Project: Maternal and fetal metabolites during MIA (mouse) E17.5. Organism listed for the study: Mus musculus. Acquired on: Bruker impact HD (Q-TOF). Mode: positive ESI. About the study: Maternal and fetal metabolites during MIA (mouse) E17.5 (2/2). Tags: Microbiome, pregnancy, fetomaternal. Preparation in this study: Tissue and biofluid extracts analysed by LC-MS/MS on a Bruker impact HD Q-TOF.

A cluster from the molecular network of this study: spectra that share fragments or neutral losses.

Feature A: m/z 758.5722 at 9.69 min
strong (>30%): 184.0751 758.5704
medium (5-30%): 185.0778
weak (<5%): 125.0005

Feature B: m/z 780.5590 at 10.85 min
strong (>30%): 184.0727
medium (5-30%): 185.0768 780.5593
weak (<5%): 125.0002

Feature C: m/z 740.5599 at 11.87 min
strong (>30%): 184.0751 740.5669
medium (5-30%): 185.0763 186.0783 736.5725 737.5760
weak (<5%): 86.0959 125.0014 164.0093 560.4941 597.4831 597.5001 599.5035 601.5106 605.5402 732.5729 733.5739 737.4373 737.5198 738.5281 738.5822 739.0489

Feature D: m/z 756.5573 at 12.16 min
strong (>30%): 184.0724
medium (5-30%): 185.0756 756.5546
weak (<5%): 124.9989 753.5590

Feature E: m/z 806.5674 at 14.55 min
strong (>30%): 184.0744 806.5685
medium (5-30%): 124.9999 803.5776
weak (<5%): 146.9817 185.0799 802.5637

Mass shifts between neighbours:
E vs A: delta m/z 47.9952, +C4
A vs D: delta m/z 2.0149, +H2
A vs C: delta m/z 18.0123, +H2O
B vs D: delta m/z 24.0017, +C2

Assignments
E: Ion C46H81NO8P+, likely [M+H]+ of C46H80NO8P; structure open. Class: Glycerophospholipids.
A: phosphatidylcholine; PC 34:2; C42H80NO8P; [M+H]+.
D: Main product ions: 184.0724 C5H15NO4P+, 124.9989 C2H6O4P+. Ion C42H79NO8P+, likely [M+H]+ of C42H78NO8P; structure open.
C: ether phosphatidylcholine; PC O-34:4; C42H78NO7P; [M+H]+.
B: Ion C44H79NO8P+, likely [M+H]+ of C44H78NO8P; structure open. Class: Glycerophospholipids.
